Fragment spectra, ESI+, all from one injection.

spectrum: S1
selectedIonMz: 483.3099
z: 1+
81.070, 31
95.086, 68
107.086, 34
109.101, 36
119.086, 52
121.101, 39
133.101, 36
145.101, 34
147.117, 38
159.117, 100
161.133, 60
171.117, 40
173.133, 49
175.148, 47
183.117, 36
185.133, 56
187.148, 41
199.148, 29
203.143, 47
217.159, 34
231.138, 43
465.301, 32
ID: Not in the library, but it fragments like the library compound (C#CCOC(=O)C1(C)CCC2(C)CCC3(C)C(=C2C1)CC(=O)C1C2(C)CCC(OC(C)=O)C(C)(C)C2CCC13C) offset by -68.0626 = -C5H8. So [M+H]+ of C30H42O5. The formula is firmer than the structure. Observed at 281 s.
Fragment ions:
  81.070 C6H9+
  95.086 C7H11+
  107.086 C8H11+
  109.101 C8H13+
  119.086 C9H11+
  121.101 C9H13+
  133.101 C10H13+
  145.101 C11H13+
  147.117 C11H15+
  159.117 C12H15+
  161.133 C12H17+
  171.117 C13H15+
  173.133 C13H17+
  175.148 C13H19+
  185.133 C14H17+
  187.148 C14H19+
  199.148 C15H19+
  203.143 C14H19O+
  217.159 C15H21O+

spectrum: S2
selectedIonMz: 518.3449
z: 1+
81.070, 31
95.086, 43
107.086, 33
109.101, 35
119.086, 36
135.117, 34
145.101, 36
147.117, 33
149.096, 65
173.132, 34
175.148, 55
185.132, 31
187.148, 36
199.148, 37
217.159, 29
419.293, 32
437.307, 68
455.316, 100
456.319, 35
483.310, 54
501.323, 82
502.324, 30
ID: Ion C30H48NO6+, likely [M+NH4]+ of C30H44O6; structure open. Observed at 282 s.
Fragment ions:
  81.070 C6H9+
  95.086 C7H11+
  107.086 C8H11+
  109.101 C8H13+
  119.086 C9H11+
  135.117 C10H15+
  145.101 C11H13+
  147.117 C11H15+
  149.096 C10H13O+
  173.132 C13H17+
  175.148 C13H19+
  185.132 C14H17+
  187.148 C14H19+
  199.148 C15H19+
  217.159 C15H21O+
  419.293 C29H39O2+ loss of CH9NO4
  437.307 C29H41O3+ loss of CH7NO3
  455.316 C29H43O4+ loss of CH5NO2
  483.310 C30H43O5+ loss of H2O + NH3
  501.323 C30H45O6+ loss of NH3

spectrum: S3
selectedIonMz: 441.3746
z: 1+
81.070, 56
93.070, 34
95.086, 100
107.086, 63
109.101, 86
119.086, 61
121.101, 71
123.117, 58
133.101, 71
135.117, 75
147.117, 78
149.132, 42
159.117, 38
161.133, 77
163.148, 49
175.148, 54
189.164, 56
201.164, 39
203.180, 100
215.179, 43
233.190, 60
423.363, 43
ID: Composition C30H49O2+; not identified further. Likely class: Prenol lipids. Observed at 282 s.
Fragment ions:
  81.070 C6H9+
  93.070 C7H9+
  95.086 C7H11+
  107.086 C8H11+
  109.101 C8H13+
  119.086 C9H11+
  121.101 C9H13+
  123.117 C9H15+
  133.101 C10H13+
  135.117 C10H15+
  147.117 C11H15+
  149.132 C11H17+
  159.117 C12H15+
  161.133 C12H17+
  163.148 C12H19+
  175.148 C13H19+
  189.164 C14H21+
  201.164 C15H21+
  203.180 C15H23+
  215.179 C16H23+
  233.190 C16H25O+
  423.363 C30H47O+ loss of H2O

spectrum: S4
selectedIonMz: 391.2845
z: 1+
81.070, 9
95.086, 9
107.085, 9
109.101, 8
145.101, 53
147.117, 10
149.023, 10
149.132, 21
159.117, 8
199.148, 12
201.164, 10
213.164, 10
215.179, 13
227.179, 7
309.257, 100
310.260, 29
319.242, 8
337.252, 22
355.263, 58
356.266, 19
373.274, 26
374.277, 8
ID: [M+H]+, C24H38O4, CC(CCC(=O)O)C1CCC2C3CCC4CC(O)CCC4(C)C3CC(=O)C12C, 12-Ketolithocholic acid [level 2] A positional isomer or stereoisomer could give the same spectrum. Observed at 283 s.
Fragment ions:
  81.070 C6H9+
  95.086 C7H11+
  107.085 C8H11+
  109.101 C8H13+
  145.101 C11H13+
  147.117 C11H15+
  149.132 C11H17+
  159.117 C12H15+
  199.148 C15H19+
  201.164 C15H21+
  213.164 C16H21+
  215.179 C16H23+
  227.179 C17H23+
  309.257 C23H33+ loss of CH6O4
  319.242 C24H31+ loss of H8O4
  337.252 C24H33O+ loss of 3 H2O
  355.263 C24H35O2+ loss of 2 H2O
  373.274 C24H37O3+ loss of H2O

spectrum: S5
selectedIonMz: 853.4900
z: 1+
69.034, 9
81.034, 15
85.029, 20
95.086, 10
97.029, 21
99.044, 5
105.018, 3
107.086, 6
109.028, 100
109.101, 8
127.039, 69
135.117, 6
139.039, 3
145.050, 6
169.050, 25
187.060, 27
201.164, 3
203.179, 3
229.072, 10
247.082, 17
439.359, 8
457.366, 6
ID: Ion C45H73O15+, likely [M+H]+ of C45H72O15; structure open. Observed at 284 s.
Fragment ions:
  69.034 C4H5O+
  81.034 C5H5O+
  85.029 C4H5O2+
  95.086 C7H11+
  97.029 C5H5O2+
  99.044 C5H7O2+
  107.086 C8H11+
  109.028 C6H5O2+
  109.101 C8H13+
  127.039 C6H7O3+
  135.117 C10H15+
  145.050 C6H9O4+
  169.050 C8H9O4+
  187.060 C8H11O5+
  229.072 C10H13O6+
  247.082 C10H15O7+
  439.359 C30H47O2+
  457.366 C30H49O3+

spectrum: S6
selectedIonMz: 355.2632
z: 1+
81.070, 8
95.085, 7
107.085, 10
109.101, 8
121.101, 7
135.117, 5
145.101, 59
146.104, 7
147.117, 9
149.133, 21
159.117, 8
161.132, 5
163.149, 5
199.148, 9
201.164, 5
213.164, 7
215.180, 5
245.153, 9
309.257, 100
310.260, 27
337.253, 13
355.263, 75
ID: Composition C24H35O2+; not identified further. Likely class: Steroids and steroid derivatives. Possibly formed in the source. Observed at 286 s.
Fragment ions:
  81.070 C6H9+
  95.085 C7H11+
  107.085 C8H11+
  109.101 C8H13+
  121.101 C9H13+
  135.117 C10H15+
  145.101 C11H13+
  147.117 C11H15+
  149.133 C11H17+
  159.117 C12H15+
  161.132 C12H17+
  163.149 C12H19+
  199.148 C15H19+
  201.164 C15H21+
  213.164 C16H21+
  215.180 C16H23+
  245.153 C16H21O2+
  309.257 C23H33+ loss of CH2O2
  337.253 C24H33O+ loss of H2O
  355.263 C24H35O2+ precursor

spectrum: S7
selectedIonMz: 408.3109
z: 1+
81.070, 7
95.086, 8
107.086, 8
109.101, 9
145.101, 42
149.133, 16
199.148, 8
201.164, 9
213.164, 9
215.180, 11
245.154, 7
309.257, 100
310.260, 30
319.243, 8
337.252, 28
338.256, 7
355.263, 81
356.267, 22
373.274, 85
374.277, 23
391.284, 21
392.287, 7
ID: Tentative: 12-Ketolithocholic acid (C24H38O4, [M+NH4]+), CC(CCC(=O)O)C1CCC2C3CCC4CC(O)CCC4(C)C3CC(=O)C12C, or a close isomer. Observed at 286 s.
Fragment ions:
  81.070 C6H9+
  95.086 C7H11+
  107.086 C8H11+
  109.101 C8H13+
  145.101 C11H13+
  149.133 C11H17+
  199.148 C15H19+
  201.164 C15H21+
  213.164 C16H21+
  215.180 C16H23+
  309.257 C23H33+ loss of CH9NO4
  337.252 C24H33O+ loss of H9NO3
  355.263 C24H35O2+ loss of 2 H2O + NH3
  373.274 C24H37O3+ loss of H2O + NH3
  391.284 C24H39O4+ loss of NH3

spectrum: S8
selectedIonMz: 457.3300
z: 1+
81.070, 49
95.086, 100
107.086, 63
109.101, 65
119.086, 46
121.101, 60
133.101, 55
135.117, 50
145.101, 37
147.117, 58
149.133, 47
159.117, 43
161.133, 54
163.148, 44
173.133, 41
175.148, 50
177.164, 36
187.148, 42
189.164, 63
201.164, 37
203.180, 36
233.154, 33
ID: Level 3: related to the [M+H]+ ion of a known compound, CC(=CCCC(C)C1CCC2(C)C3=CCC4C(C)(C)C(=O)CCC4(C)C3CCC12C)C(=O)O, with +O -CH2 (+1.9793 Da). So [M+H]+ of C29H44O4. Treat the relationship as a lead only. Observed at 286 s.
Fragment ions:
  81.070 C6H9+
  95.086 C7H11+
  107.086 C8H11+
  109.101 C8H13+
  119.086 C9H11+
  121.101 C9H13+
  133.101 C10H13+
  135.117 C10H15+
  145.101 C11H13+
  147.117 C11H15+
  149.133 C11H17+
  159.117 C12H15+
  161.133 C12H17+
  163.148 C12H19+
  173.133 C13H17+
  175.148 C13H19+
  187.148 C14H19+
  189.164 C14H21+
  201.164 C15H21+
  203.180 C15H23+

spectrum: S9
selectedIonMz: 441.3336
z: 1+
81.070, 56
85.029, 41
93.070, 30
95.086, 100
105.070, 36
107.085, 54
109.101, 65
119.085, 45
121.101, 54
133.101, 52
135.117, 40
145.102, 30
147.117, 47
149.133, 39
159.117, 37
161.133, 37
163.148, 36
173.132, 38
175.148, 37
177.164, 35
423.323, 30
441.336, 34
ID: Composition C29H45O3+; not identified further. Observed at 286 s.
Fragment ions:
  81.070 C6H9+
  85.029 C4H5O2+
  93.070 C7H9+
  95.086 C7H11+
  105.070 C8H9+
  107.085 C8H11+
  109.101 C8H13+
  119.085 C9H11+
  121.101 C9H13+
  133.101 C10H13+
  135.117 C10H15+
  145.102 C11H13+
  147.117 C11H15+
  149.133 C11H17+
  159.117 C12H15+
  161.133 C12H17+
  163.148 C12H19+
  173.132 C13H17+
  175.148 C13H19+
  177.164 C13H21+
  441.336 C29H45O3+ precursor

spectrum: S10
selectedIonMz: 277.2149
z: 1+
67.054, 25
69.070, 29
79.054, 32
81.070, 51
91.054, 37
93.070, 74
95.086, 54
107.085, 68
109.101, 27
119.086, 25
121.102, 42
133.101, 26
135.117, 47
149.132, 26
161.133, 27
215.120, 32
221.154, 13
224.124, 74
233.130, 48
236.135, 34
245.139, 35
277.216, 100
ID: Composition C18H29O2+; not identified further. Observed at 286 s.
Fragment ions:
  67.054 C5H7+
  69.070 C5H9+
  79.054 C6H7+
  81.070 C6H9+
  91.054 C7H7+
  93.070 C7H9+
  95.086 C7H11+
  107.085 C8H11+
  109.101 C8H13+
  119.086 C9H11+
  121.102 C9H13+
  133.101 C10H13+
  135.117 C10H15+
  149.132 C11H17+
  161.133 C12H17+
  221.154 C14H21O2+ loss of C4H8
  277.216 C18H29O2+ precursor

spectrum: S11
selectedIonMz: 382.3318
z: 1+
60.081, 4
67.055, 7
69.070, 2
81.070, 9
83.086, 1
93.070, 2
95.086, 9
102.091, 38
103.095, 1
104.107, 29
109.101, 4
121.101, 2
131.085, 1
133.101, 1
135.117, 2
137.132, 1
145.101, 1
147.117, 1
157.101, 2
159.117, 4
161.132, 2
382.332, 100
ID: Composition C23H44NO3+; not identified further. Observed at 287 s.
Fragment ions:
  60.081 C3H10N+
  67.055 C5H7+
  69.070 C5H9+
  81.070 C6H9+
  93.070 C7H9+
  95.086 C7H11+
  102.091 C5H12NO+
  104.107 C5H14NO+
  109.101 C8H13+
  121.101 C9H13+
  135.117 C10H15+
  157.101 C12H13+
  159.117 C12H15+
  161.132 C12H17+
  382.332 C23H44NO3+ precursor

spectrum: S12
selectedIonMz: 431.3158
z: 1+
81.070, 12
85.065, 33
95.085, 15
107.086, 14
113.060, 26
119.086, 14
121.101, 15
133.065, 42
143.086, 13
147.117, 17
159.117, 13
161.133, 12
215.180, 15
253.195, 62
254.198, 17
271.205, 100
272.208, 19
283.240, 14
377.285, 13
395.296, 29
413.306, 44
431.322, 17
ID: Composition C27H43O4+; not identified further. Observed at 288 s.
Fragment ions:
  81.070 C6H9+
  85.065 C5H9O+
  95.085 C7H11+
  107.086 C8H11+
  113.060 C6H9O2+
  119.086 C9H11+
  121.101 C9H13+
  133.065 C9H9O+
  143.086 C11H11+
  147.117 C11H15+
  159.117 C12H15+
  161.133 C12H17+
  215.180 C16H23+
  253.195 C19H25+
  271.205 C19H27O+
  377.285 C27H37O+ loss of 3 H2O
  395.296 C27H39O2+ loss of 2 H2O
  413.306 C27H41O3+ loss of H2O

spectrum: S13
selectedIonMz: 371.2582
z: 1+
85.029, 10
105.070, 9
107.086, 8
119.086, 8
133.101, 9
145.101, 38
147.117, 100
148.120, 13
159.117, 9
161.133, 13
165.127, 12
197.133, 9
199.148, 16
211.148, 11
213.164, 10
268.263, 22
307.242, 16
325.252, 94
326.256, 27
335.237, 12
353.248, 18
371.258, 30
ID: Composition C24H35O3+; not identified further. Observed at 289 s.
Fragment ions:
  85.029 C4H5O2+
  105.070 C8H9+
  107.086 C8H11+
  119.086 C9H11+
  133.101 C10H13+
  145.101 C11H13+
  147.117 C11H15+
  159.117 C12H15+
  161.133 C12H17+
  165.127 C11H17O+
  197.133 C15H17+
  199.148 C15H19+
  211.148 C16H19+
  213.164 C16H21+
  307.242 C23H31+ loss of CH2O2 + H2O
  325.252 C23H33O+ loss of CH2O2
  335.237 C24H31O+ loss of 2 H2O
  353.248 C24H33O2+ loss of H2O
  371.258 C24H35O3+ precursor

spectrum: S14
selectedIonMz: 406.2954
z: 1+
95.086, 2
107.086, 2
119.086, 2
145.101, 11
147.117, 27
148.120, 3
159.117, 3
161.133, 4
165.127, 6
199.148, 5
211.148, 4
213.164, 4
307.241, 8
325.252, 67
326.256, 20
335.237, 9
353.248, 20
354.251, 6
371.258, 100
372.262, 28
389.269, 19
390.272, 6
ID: Ion C24H40NO4+, likely [M+NH4]+ of C24H36O4; structure open. Likely class: Steroids and steroid derivatives. Observed at 289 s.
Ranked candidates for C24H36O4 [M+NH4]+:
  3,12-Diketocholanic acid, CC(CCC(=O)O)C1CCC2C3CCC4CC(=O)CCC4(C)C3CC(=O)C12C (0.45)
  3,7-Diketocholanic acid, CC(CCC(=O)O)C1CCC2C3C(=O)CC4CC(=O)CCC4(C)C3CCC12C (0.07)
  none of these (0.48)
Fragment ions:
  145.101 C11H13+
  147.117 C11H15+
  161.133 C12H17+
  165.127 C11H17O+
  199.148 C15H19+
  213.164 C16H21+
  307.241 C23H31+ loss of CH9NO4
  325.252 C23H33O+ loss of CH7NO3
  335.237 C24H31O+ loss of H9NO3
  353.248 C24H33O2+ loss of 2 H2O + NH3
  371.258 C24H35O3+ loss of H2O + NH3
  389.269 C24H37O4+ loss of NH3

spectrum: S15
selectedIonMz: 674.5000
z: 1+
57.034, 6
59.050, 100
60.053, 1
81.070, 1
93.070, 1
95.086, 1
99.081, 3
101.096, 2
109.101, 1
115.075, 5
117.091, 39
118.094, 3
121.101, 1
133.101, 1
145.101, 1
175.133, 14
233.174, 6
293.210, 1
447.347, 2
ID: Best structure, with high confidence: PPG (11), CC(O)COC(C)COC(C)COC(C)COC(C)COC(C)COC(C)COC(C)COC(C)COC(C)COC(C)CO (C33H68O12, [M+NH4]+). Likely class: Organooxygen compounds. Observed at 292 s.
Ranked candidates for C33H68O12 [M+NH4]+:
  PPG (11), CC(O)COC(C)COC(C)COC(C)COC(C)COC(C)COC(C)COC(C)COC(C)COC(C)COC(C)CO (0.94)
  none of these (0.06)
Fragment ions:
  57.034 C3H5O+
  59.050 C3H7O+
  115.075 C6H11O2+
  117.091 C6H13O2+
  175.133 C9H19O3+
  233.174 C12H25O4+

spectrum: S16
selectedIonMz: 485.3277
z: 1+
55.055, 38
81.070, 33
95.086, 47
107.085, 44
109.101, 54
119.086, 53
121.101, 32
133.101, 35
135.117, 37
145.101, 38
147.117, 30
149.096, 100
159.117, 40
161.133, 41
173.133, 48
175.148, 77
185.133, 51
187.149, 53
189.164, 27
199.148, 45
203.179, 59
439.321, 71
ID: Level 3: related to the [M+H-H2O]+ ion of Asiatic Acid, CC1CCC2(C(=O)O)CCC3(C)C(=CCC4C5(C)CC(O)C(O)C(C)(CO)C5CCC43C)C2C1C, with +O -H2 (+13.9793 Da). Ion formula C30H45O5+. Likely change: CH2 oxidized to a carbonyl. The scaffold is a hypothesis. Observed at 293 s.
Fragment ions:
  55.055 C4H7+
  81.070 C6H9+
  95.086 C7H11+
  107.085 C8H11+
  109.101 C8H13+
  119.086 C9H11+
  121.101 C9H13+
  133.101 C10H13+
  135.117 C10H15+
  145.101 C11H13+
  147.117 C11H15+
  149.096 C10H13O+
  159.117 C12H15+
  161.133 C12H17+
  173.133 C13H17+
  175.148 C13H19+
  187.149 C14H19+
  189.164 C14H21+
  199.148 C15H19+
  203.179 C15H23+
  439.321 C29H43O3+ loss of CH2O2

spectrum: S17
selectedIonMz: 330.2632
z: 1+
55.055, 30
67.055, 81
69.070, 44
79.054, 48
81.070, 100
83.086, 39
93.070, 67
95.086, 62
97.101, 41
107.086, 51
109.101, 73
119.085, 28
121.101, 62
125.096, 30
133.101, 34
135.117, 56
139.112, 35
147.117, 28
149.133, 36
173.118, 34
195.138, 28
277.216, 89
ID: Ion C18H36NO4+, likely [M+NH4]+ of C18H32O4; structure open. Observed at 293 s.
Fragment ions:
  55.055 C4H7+
  67.055 C5H7+
  69.070 C5H9+
  79.054 C6H7+
  81.070 C6H9+
  83.086 C6H11+
  93.070 C7H9+
  95.086 C7H11+
  97.101 C7H13+
  107.086 C8H11+
  109.101 C8H13+
  119.085 C9H11+
  121.101 C9H13+
  125.096 C8H13O+
  133.101 C10H13+
  135.117 C10H15+
  139.112 C9H15O+
  147.117 C11H15+
  149.133 C11H17+
  173.118 C9H17O3+
  277.216 C18H29O2+ loss of 2 H2O + NH3

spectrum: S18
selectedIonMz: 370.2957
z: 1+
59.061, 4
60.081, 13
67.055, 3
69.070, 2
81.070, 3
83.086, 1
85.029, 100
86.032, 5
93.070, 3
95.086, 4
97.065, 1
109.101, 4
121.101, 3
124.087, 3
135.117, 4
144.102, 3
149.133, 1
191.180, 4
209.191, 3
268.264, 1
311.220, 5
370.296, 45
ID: Level 3: CAR 14:1 | C21H39NO4 | [M+H]+. Double-bond position and branching are not determined. Observed at 293 s.
Fragment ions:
  60.081 C3H10N+
  85.029 C4H5O2+
  95.086 C7H11+
  109.101 C8H13+
  191.180 C14H23+
  311.220 C18H31O4+ loss of C3H9N
  370.296 C21H40NO4+ precursor

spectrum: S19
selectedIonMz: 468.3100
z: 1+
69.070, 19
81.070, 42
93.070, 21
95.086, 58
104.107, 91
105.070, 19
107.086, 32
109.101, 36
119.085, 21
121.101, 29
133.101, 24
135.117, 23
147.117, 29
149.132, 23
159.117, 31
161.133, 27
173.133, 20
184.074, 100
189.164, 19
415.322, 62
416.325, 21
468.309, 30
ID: lysophosphatidylcholine; LPC 14:0; C22H46NO7P; [M+H]+. Observed at 295 s.
Fragment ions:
  69.070 C5H9+
  81.070 C6H9+
  93.070 C7H9+
  95.086 C7H11+
  104.107 C5H14NO+
  105.070 C8H9+
  107.086 C8H11+
  109.101 C8H13+
  119.085 C9H11+
  121.101 C9H13+
  133.101 C10H13+
  135.117 C10H15+
  147.117 C11H15+
  149.132 C11H17+
  159.117 C12H15+
  161.133 C12H17+
  173.133 C13H17+
  184.074 C5H15NO4P+
  189.164 C14H21+
  468.309 C22H47NO7P+ precursor

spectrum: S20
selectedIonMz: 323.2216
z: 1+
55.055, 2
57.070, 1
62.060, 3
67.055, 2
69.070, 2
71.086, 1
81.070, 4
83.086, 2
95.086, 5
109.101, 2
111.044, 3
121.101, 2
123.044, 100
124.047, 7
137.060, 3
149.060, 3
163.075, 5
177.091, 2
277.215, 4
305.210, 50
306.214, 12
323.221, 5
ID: Ion C19H31O4+, likely [M+H]+ of C19H30O4; structure open. Observed at 295 s.
Ranked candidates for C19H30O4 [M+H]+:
  O=C(O)CCCCCCCCCCCCc1cc(O)cc(O)c1 (in silico) (0.17)
  none of these (0.83)
Fragment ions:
  95.086 C7H11+
  123.044 C7H7O2+
  163.075 C10H11O2+
  277.215 C18H29O2+ loss of CH2O2
  305.210 C19H29O3+ loss of H2O
  323.221 C19H31O4+ precursor

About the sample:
Organism or sample type: Mus musculus
MS platform: Q Exactive
Preparation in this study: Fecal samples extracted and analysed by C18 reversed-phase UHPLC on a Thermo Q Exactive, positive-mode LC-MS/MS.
Time: day 4 of sleep disruption
Strain: C57BL/6N
Material: feces
Latitude and longitude as deposited: 42.06 N, 87.67 W
Method: C18 RP UHPLC, Q Exactive, positive mode
Medium: regular chow diet
Treatment: control (no sleep disruption)
Data set: ONR MouseStudy
Tags: Sleep Disruption
MassIVE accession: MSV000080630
